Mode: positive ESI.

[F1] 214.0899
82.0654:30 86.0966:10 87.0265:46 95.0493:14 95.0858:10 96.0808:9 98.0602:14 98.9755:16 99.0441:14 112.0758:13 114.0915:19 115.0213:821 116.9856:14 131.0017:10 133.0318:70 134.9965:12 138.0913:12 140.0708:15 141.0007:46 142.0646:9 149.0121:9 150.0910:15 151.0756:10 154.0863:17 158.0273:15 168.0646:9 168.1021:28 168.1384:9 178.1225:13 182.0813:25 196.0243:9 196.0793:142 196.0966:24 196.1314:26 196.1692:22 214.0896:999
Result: Composition C10H16NO2S+; not identified further. Retention time: 157 s.
Peak assignments: 214.0896 C10H16NO2S+ (precursor); 196.0793 C10H14NOS+ (loss of H2O); 141.0007 C6H5O2S+ (loss of C4H11N); 133.0318 C5H9O2S+ (loss of C5H7N); 115.0213 C5H7OS+ (loss of C5H9NO); 87.0265 C4H7S+

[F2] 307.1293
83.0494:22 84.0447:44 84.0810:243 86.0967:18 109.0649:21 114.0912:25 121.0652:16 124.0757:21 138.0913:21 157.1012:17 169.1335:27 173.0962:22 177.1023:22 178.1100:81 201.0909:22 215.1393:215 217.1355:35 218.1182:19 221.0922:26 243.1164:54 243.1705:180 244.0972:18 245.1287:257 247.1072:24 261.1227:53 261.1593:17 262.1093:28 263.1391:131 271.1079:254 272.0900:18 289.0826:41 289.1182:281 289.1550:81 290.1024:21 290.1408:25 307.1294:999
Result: Tentative composition C15H19N2O5+. Possibly formed in the source. Retention time: 160 s.
Peak assignments: 307.1294 C15H19N2O5+ (precursor); 290.1024 C15H16NO5+ (loss of NH3); 289.1182 C15H17N2O4+ (loss of H2O); 271.1079 C15H15N2O3+ (loss of 2 H2O); 263.1391 C14H19N2O3+ (loss of CO2); 261.1227 C14H17N2O3+ (loss of CH2O2); 247.1072 C13H15N2O3+ (loss of C2H4O2); 245.1287 C14H17N2O2+ (loss of CH2O3); 244.0972 C14H14NO3+ (loss of CH5NO2); 221.0922 C11H13N2O3+ (loss of C4H6O2); 218.1182 C13H16NO2+ (loss of C2H3NO3); 201.0909 C13H13O2+; 178.1100 C10H14N2O+•; 177.1023 C10H13N2O+; 173.0962 C12H13O+; 157.1012 C12H13+; 138.0913 C8H12NO+; 124.0757 C7H10NO+; 121.0652 C8H9O+; 114.0912 C6H12NO+; 109.0649 C7H9O+; 86.0967 C5H12N+; 84.0810 C5H10N+; 84.0447 C4H6NO+; 83.0494 C5H7O+

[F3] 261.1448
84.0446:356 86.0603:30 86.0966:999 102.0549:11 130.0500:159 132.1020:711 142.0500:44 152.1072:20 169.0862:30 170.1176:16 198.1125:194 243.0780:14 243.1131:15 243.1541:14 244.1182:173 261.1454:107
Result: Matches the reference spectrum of gamma-Glutamylleucine. Formula C11H20N2O5, ion [M+H]+, structure CC(C)CC(N=C(O)CCC(N)C(=O)O)C(=O)O. No standard was run, so an isomer is possible. Belongs to Organic acids and derivatives > Carboxylic acids and derivatives. Retention time: 161 s.
Peak assignments: 261.1454 C11H21N2O5+ (precursor); 244.1182 C11H18NO5+ (loss of NH3); 198.1125 C10H16NO3+ (loss of CH5NO2); 170.1176 C9H16NO2+ (loss of C2H5NO3); 169.0862 C9H13O3+ (loss of C2H8N2O2); 152.1072 C9H14NO+; 142.0500 C6H8NO3+; 132.1020 C6H14NO2+; 130.0500 C5H8NO3+; 102.0549 C4H8NO2+; 86.0966 C5H12N+; 86.0603 C4H8NO+; 84.0446 C4H6NO+

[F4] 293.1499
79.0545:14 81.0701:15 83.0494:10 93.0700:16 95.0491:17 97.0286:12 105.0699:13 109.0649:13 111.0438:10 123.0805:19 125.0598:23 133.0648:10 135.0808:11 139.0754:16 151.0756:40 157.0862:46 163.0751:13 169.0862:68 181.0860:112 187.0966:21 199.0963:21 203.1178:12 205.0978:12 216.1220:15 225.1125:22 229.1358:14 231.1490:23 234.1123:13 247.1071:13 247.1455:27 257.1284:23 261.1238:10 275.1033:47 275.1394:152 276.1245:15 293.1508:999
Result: Composition C15H21N2O4+; not identified further. Possibly formed in the source. Retention time: 161 s.
Peak assignments: 293.1508 C15H21N2O4+ (precursor); 275.1394 C15H19N2O3+ (loss of H2O); 261.1238 C14H17N2O3+ (loss of CH4O); 257.1284 C15H17N2O2+ (loss of 2 H2O); 247.1071 C13H15N2O3+ (loss of C2H6O); 234.1123 C13H16NO3+ (loss of C2H5NO); 231.1490 C14H19N2O+ (loss of CH2O3); 225.1125 C12H17O4+ (loss of C3H4N2); 205.0978 C11H13N2O2+ (loss of C4H8O2); 203.1178 C12H15N2O+ (loss of C3H6O3); 199.0963 C10H15O4+ (loss of C5H6N2); 187.0966 C9H15O4+; 181.0860 C10H13O3+; 169.0862 C9H13O3+; 163.0751 C10H11O2+; 157.0862 C8H13O3+; 151.0756 C9H11O2+; 139.0754 C8H11O2+; 135.0808 C9H11O+; 133.0648 C9H9O+; 125.0598 C7H9O2+; 123.0805 C8H11O+; 111.0438 C6H7O2+; 109.0649 C7H9O+; 105.0699 C8H9+; 97.0286 C5H5O2+; 95.0491 C6H7O+; 93.0700 C7H9+; 83.0494 C5H7O+; 81.0701 C6H9+; 79.0545 C6H7+

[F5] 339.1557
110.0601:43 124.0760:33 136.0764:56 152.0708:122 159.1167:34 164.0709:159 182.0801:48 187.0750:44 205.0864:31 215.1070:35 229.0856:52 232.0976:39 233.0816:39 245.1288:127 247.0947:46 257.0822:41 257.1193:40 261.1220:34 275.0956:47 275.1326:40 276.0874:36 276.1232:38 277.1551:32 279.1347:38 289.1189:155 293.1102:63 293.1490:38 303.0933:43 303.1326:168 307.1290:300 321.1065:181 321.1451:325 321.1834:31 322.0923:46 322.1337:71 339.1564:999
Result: Composition C16H23N2O6+; not identified further. Retention time: 162 s.
Peak assignments: 339.1564 C16H23N2O6+ (precursor); 321.1451 C16H21N2O5+ (loss of H2O); 307.1290 C15H19N2O5+ (loss of CH4O); 293.1490 C15H21N2O4+ (loss of CH2O2); 289.1189 C15H17N2O4+ (loss of CH6O2); 279.1347 C14H19N2O4+ (loss of C2H4O2); 277.1551 C15H21N2O3+ (loss of CH2O3); 276.1232 C15H18NO4+ (loss of CH5NO2); 276.0874 C14H14NO5+ (loss of C2H9NO); 245.1288 C14H17N2O2+ (loss of C2H6O4); 233.0816 C13H13O4+; 232.0976 C13H14NO3+; 229.0856 C14H13O3+; 215.1070 C14H15O2+; 205.0864 C12H13O3+; 187.0750 C12H11O2+; 164.0709 C9H10NO2+; 159.1167 C12H15+; 152.0708 C8H10NO2+; 136.0764 C8H10NO+; 124.0760 C7H10NO+; 110.0601 C6H8NO+

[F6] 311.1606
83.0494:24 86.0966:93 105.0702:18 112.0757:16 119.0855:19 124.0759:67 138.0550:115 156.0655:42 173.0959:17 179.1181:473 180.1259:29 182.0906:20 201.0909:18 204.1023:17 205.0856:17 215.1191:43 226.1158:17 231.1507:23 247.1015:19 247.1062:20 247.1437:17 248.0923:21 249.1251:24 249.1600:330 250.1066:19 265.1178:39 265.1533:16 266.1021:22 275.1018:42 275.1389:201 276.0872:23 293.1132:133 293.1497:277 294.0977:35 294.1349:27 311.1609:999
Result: Tentative composition C15H23N2O5+. Retention time: 163 s.
Peak assignments: 311.1609 C15H23N2O5+ (precursor); 293.1497 C15H21N2O4+ (loss of H2O); 275.1389 C15H19N2O3+ (loss of 2 H2O); 266.1021 C13H16NO5+ (loss of C2H7N); 265.1178 C13H17N2O4+ (loss of C2H6O); 250.1066 C13H16NO4+ (loss of C2H7NO); 249.1600 C14H21N2O2+ (loss of CH2O3); 248.0923 C13H14NO4+ (loss of C2H9NO); 179.1181 C10H15N2O+; 156.0655 C7H10NO3+; 138.0550 C7H8NO2+; 124.0759 C7H10NO+; 119.0855 C9H11+; 86.0966 C5H12N+; 83.0494 C5H7O+

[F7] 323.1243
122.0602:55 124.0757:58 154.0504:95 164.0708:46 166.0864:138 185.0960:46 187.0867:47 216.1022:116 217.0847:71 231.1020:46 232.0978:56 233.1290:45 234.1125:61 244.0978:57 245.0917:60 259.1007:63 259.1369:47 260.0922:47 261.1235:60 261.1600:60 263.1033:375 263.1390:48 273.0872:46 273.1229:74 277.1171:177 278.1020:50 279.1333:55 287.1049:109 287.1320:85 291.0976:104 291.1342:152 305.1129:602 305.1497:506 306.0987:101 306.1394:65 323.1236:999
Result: Composition C15H19N2O6+; not identified further. Retention time: 164 s.
Peak assignments: 323.1236 C15H19N2O6+ (precursor); 305.1129 C15H17N2O5+ (loss of H2O); 291.0976 C14H15N2O5+ (loss of CH4O); 279.1333 C14H19N2O4+ (loss of CO2); 278.1020 C14H16NO5+ (loss of CH3NO); 273.0872 C14H13N2O4+ (loss of CH6O2); 263.1033 C13H15N2O4+ (loss of C2H4O2); 261.1235 C14H17N2O3+ (loss of CH2O3); 260.0922 C14H14NO4+ (loss of CH5NO2); 245.0917 C13H13N2O3+ (loss of C2H6O3); 244.0978 C14H14NO3+ (loss of CH5NO3); 234.1125 C13H16NO3+ (loss of C2H3NO3); 233.1290 C13H17N2O2+ (loss of C2H2O4); 232.0978 C13H14NO3+ (loss of C2H5NO3); 231.1020 C14H15O3+ (loss of CH4N2O3); 216.1022 C13H14NO2+; 187.0867 C11H11N2O+; 185.0960 C13H13O+; 166.0864 C9H12NO2+; 164.0708 C9H10NO2+; 154.0504 C7H8NO3+; 124.0757 C7H10NO+; 122.0602 C7H8NO+

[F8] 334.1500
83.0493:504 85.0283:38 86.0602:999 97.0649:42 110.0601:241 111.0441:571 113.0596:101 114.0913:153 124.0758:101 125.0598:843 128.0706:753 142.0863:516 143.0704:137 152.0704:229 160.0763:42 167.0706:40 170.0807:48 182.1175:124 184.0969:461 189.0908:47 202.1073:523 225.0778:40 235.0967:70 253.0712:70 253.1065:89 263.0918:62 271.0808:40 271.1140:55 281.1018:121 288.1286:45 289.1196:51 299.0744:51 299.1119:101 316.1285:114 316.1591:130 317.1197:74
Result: Composition C14H24NO8+; not identified further. Retention time: 165 s.
Peak assignments: 299.1119 C14H19O7+ (loss of H2O + NH3); 281.1018 C14H17O6+ (loss of 2 H2O + NH3); 263.0918 C14H15O5+ (loss of H9NO3); 253.1065 C13H17O5+ (loss of CH7NO3); 253.0712 C12H13O6+ (loss of C2H11NO2); 235.0967 C13H15O4+ (loss of CH9NO4); 202.1073 C9H16NO4+; 189.0908 C12H13O2+; 184.0969 C9H14NO3+; 182.1175 C10H16NO2+; 170.0807 C8H12NO3+; 160.0763 C10H10NO+; 152.0704 C8H10NO2+; 143.0704 C7H11O3+; 125.0598 C7H9O2+; 113.0596 C6H9O2+; 111.0441 C6H7O2+; 97.0649 C6H9O+; 83.0493 C5H7O+

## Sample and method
Source given for the study: environmental samples
Acquired on: Q Exactive
Study design: Non-targeted metabolomics of dissolved organic matter extracted from coral reef seawater in Curacao. The runs are environmental samples with blanks and a pooled QC, and no experimental groups are defined.
Preparation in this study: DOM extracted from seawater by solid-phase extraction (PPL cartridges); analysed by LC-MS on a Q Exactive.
Setting: coral reef
Extract: solid-phase extraction (PPL)
Material: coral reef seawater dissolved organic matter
Method: Q Exactive LC-MS
Title: DOM - Curacao Coral Reef
Accession: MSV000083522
